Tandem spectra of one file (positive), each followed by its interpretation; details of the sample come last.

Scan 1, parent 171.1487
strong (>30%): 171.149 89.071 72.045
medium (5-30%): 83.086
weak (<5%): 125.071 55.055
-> Likely formula C9H18N2O ([M+H]+, ion C9H19N2O+). Observed at 6.4 min.
Possible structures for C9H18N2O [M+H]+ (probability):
- 3-Cyclohexyl-1,1-dimethylurea, CN(C)C(=O)NC1CCCCC1 (0.28)
- other (0.72)
Peak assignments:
- m/z 171.149 C9H19N2O+ (precursor)
- m/z 89.071 C3H9N2O+ (C6H10 lost)
- m/z 83.086 C6H11+ (C3H8N2O lost)
- m/z 72.045 C3H6NO+ (C6H13N lost)
- m/z 55.055 C4H7+

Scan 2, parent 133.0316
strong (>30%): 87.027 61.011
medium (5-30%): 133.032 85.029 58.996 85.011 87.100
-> Likely formula C5H8O2S ([M+H]+, ion C5H9O2S+). Class: Lactones. Observed at 6.4 min.
Possible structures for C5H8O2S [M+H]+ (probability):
- 3-methylsulfanyloxolan-2-one, CSC1CCOC1=O (0.42)
- other (0.58)
Peak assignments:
- m/z 133.032 C5H9O2S+ (precursor)
- m/z 87.027 C4H7S+ (CH2O2 lost)
- m/z 85.029 C4H5O2+ (CH4S lost)
- m/z 85.011 C4H5S+ (CH4O2 lost)
- m/z 61.011 C2H5S+ (C3H4O2 lost)
- m/z 58.996 C2H3S+ (C3H6O2 lost)

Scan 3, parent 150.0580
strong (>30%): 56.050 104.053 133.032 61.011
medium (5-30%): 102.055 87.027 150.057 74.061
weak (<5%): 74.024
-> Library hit: Methionine; C5H11NO2S; [M+H]+; CSCCC(N)C(=O)O. Compound class: Organic acids and derivatives / Carboxylic acids and derivatives. Observed at 6.5 min.
Peak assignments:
- m/z 150.057 C5H12NO2S+ (precursor)
- m/z 133.032 C5H9O2S+ (NH3 lost)
- m/z 104.053 C4H10NS+ (CH2O2 lost)
- m/z 102.055 C4H8NO2+ (CH4S lost)
- m/z 87.027 C4H7S+ (CH5NO2 lost)
- m/z 74.061 C3H8NO+ (C2H4OS lost)
- m/z 74.024 C2H4NO2+ (C3H8S lost)
- m/z 61.011 C2H5S+ (C3H7NO2 lost)
- m/z 56.050 C3H6N+ (C2H6O2S lost)

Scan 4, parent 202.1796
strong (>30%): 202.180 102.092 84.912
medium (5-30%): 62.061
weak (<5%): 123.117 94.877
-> Likely formula C11H23NO2 ([M+H]+, ion C11H24NO2+). Class: Piperidines. Observed at 6.5 min.
Possible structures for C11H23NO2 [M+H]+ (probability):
- 4-Hydroxy-1-(2-hydroxyethyl)-2,2,6,6-tetramethylpiperidine, CC1(C)CC(O)CC(C)(C)N1CCO (0.37)
- 1-(2-hydroxyethyl)-2,2,5,6-tetramethylpiperidin-4-ol, CC1C(O)CC(C)(C)N(CCO)C1C (0.04)
- 1-(2-hydroxyethyl)-2,2,5,5-tetramethylpiperidin-4-ol, CC1(C)CN(CCO)C(C)(C)CC1O (0.04)
- other (0.55)
Peak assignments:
- m/z 202.180 C11H24NO2+ (precursor)
- m/z 123.117 C9H15+ (C2H9NO2 lost)
- m/z 102.092 C5H12NO+
- m/z 62.061 C2H8NO+

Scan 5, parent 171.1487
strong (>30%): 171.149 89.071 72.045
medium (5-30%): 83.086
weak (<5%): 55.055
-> Likely formula C9H18N2O ([M+H]+, ion C9H19N2O+). Observed at 6.6 min.
Possible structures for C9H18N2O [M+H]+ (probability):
- 3-Cyclohexyl-1,1-dimethylurea, CN(C)C(=O)NC1CCCCC1 (0.28)
- other (0.72)
Peak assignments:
- m/z 171.149 C9H19N2O+ (precursor)
- m/z 89.071 C3H9N2O+ (C6H10 lost)
- m/z 83.086 C6H11+ (C3H8N2O lost)
- m/z 72.045 C3H6NO+ (C6H13N lost)
- m/z 55.055 C4H7+

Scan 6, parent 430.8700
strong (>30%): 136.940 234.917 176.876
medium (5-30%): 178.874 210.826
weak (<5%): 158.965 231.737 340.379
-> No confident match or formula. Observed at 6.6 min.

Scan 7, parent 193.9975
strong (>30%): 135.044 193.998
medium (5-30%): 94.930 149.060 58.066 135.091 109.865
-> Unassigned. Observed at 6.6 min.

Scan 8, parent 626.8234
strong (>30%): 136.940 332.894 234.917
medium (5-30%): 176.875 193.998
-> Unknown. Observed at 6.7 min.

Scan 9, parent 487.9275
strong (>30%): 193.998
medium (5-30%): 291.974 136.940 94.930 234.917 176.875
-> No confident match or formula. Observed at 6.7 min.

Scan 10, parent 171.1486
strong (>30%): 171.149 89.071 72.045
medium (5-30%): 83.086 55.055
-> Likely formula C9H18N2O ([M+H]+, ion C9H19N2O+). Observed at 6.8 min.
Possible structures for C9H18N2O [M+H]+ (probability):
- 3-Cyclohexyl-1,1-dimethylurea, CN(C)C(=O)NC1CCCCC1 (0.28)
- other (0.72)
Peak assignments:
- m/z 171.149 C9H19N2O+ (precursor)
- m/z 89.071 C3H9N2O+ (C6H10 lost)
- m/z 83.086 C6H11+ (C3H8N2O lost)
- m/z 72.045 C3H6NO+ (C6H13N lost)
- m/z 55.055 C4H7+

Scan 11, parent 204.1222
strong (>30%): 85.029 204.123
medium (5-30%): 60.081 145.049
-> The ion is C9H18NO4+. Class: Carboxylic acids and derivatives. Observed at 6.8 min.
Peak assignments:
- m/z 204.123 C9H18NO4+ (precursor)
- m/z 145.049 C6H9O4+ (C3H9N lost)
- m/z 85.029 C4H5O2+
- m/z 60.081 C3H10N+

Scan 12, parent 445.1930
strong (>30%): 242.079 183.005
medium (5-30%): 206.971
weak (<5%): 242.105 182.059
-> Not annotated. Observed at 6.8 min.

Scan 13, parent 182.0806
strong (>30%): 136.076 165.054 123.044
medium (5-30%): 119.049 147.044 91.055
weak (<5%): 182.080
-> [M+H]+, C9H11NO3, NC(Cc1ccc(O)cc1)C(=O)O, Tyrosine [level 2]. Class: Organic acids and derivatives / Carboxylic acids and derivatives. Observed at 6.9 min.
Peak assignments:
- m/z 182.080 C9H12NO3+ (precursor)
- m/z 165.054 C9H9O3+ (NH3 lost)
- m/z 147.044 C9H7O2+ (H2O + NH3 lost)
- m/z 136.076 C8H10NO+ (CH2O2 lost)
- m/z 123.044 C7H7O2+ (C2H5NO lost)
- m/z 119.049 C8H7O+ (CH5NO2 lost)
- m/z 91.055 C7H7+ (C2H5NO3 lost)

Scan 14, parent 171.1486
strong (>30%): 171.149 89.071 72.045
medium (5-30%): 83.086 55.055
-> Likely formula C9H18N2O ([M+H]+, ion C9H19N2O+). Observed at 7.0 min.
Possible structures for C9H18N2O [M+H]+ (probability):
- 3-Cyclohexyl-1,1-dimethylurea, CN(C)C(=O)NC1CCCCC1 (0.28)
- other (0.72)
Peak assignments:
- m/z 171.149 C9H19N2O+ (precursor)
- m/z 89.071 C3H9N2O+ (C6H10 lost)
- m/z 83.086 C6H11+ (C3H8N2O lost)
- m/z 72.045 C3H6NO+ (C6H13N lost)
- m/z 55.055 C4H7+

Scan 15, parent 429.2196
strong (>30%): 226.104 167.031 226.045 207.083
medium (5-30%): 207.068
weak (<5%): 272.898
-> No annotation. Observed at 7.0 min.

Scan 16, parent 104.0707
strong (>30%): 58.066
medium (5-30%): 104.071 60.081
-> Likely formula C4H9NO2 ([M+H]+, ion C4H10NO2+). Class: Carboxylic acids and derivatives. Observed at 7.0 min.
Possible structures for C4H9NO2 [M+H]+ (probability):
- 2-aminobutyric acid, CCC(N)C(=O)O (0.28)
- Dimethylglycine, CN(C)CC(=O)O (0.04)
- N-Ethylglycine, CCNCC(=O)O (0.03)
- other (0.65)
Peak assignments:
- m/z 104.071 C4H10NO2+ (precursor)
- m/z 60.081 C3H10N+ (CO2 lost)
- m/z 58.066 C3H8N+ (CH2O2 lost)

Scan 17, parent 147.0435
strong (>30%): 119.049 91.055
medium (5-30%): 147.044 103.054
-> The ion is C9H7O2+. May be an in-source fragment. Observed at 7.1 min.
Peak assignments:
- m/z 147.044 C9H7O2+ (precursor)
- m/z 119.049 C8H7O+ (CO lost)
- m/z 103.054 C8H7+ (CO2 lost)
- m/z 91.055 C7H7+ (C2O2 lost)

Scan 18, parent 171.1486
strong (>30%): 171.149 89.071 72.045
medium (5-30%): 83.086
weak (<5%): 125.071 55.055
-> Likely formula C9H18N2O ([M+H]+, ion C9H19N2O+). Observed at 7.2 min.
Possible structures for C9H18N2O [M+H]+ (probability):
- 3-Cyclohexyl-1,1-dimethylurea, CN(C)C(=O)NC1CCCCC1 (0.28)
- other (0.72)
Peak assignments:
- m/z 171.149 C9H19N2O+ (precursor)
- m/z 89.071 C3H9N2O+ (C6H10 lost)
- m/z 83.086 C6H11+ (C3H8N2O lost)
- m/z 72.045 C3H6NO+ (C6H13N lost)
- m/z 55.055 C4H7+

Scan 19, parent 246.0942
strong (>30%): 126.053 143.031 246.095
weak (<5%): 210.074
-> Likely formula C8H17NO6 ([M+Na]+, ion C8H17NNaO6+). Class: Organooxygen compounds. Observed at 7.3 min.
Possible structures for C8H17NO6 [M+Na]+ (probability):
- O=CC(NCCO)C(O)C(O)C(O)CO (in silico) (0.20)
- 2-(2-aminoethoxy)-3,4,5,6-tetrahydroxyhexanal, NCCOC(C=O)C(O)C(O)C(O)CO (0.06)
- other (0.74)
Peak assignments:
- m/z 246.095 C8H17NNaO6+ (precursor)
- m/z 143.031 C4H8NaO4+
- m/z 126.053 C4H9NNaO2+

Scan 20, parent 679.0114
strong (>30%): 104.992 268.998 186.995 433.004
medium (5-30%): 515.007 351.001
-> No confident match or formula. Observed at 7.4 min.

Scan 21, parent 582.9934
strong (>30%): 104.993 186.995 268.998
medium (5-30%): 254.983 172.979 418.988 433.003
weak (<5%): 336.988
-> Unknown. Observed at 7.5 min.

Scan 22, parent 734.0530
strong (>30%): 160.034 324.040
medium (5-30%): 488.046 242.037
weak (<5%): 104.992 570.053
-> Unknown. Observed at 7.6 min.

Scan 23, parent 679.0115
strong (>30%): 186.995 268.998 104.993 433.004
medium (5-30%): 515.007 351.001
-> No confident match or formula. Observed at 7.6 min.

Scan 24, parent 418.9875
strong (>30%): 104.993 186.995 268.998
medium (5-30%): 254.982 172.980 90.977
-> Unassigned. Observed at 7.6 min.

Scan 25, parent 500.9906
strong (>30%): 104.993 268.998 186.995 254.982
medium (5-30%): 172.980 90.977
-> Unassigned. Observed at 7.6 min.

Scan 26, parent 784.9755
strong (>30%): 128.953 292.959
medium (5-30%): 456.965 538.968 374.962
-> Unknown. Observed at 7.6 min.

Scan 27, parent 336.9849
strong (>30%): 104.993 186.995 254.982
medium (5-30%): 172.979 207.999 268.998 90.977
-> No confident match or formula. Observed at 7.6 min.

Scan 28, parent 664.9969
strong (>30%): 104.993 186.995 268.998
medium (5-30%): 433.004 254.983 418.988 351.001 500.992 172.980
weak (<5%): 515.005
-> Not annotated. Observed at 7.7 min.

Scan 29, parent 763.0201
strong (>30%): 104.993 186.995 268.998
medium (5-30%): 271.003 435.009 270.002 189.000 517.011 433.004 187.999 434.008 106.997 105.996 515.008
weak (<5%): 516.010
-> Not annotated. Observed at 7.7 min.

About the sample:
Sample origin: Homo sapiens
MS platform: Q-Exactive HF
Treatment: after mindfulness training
Time: after training
Project: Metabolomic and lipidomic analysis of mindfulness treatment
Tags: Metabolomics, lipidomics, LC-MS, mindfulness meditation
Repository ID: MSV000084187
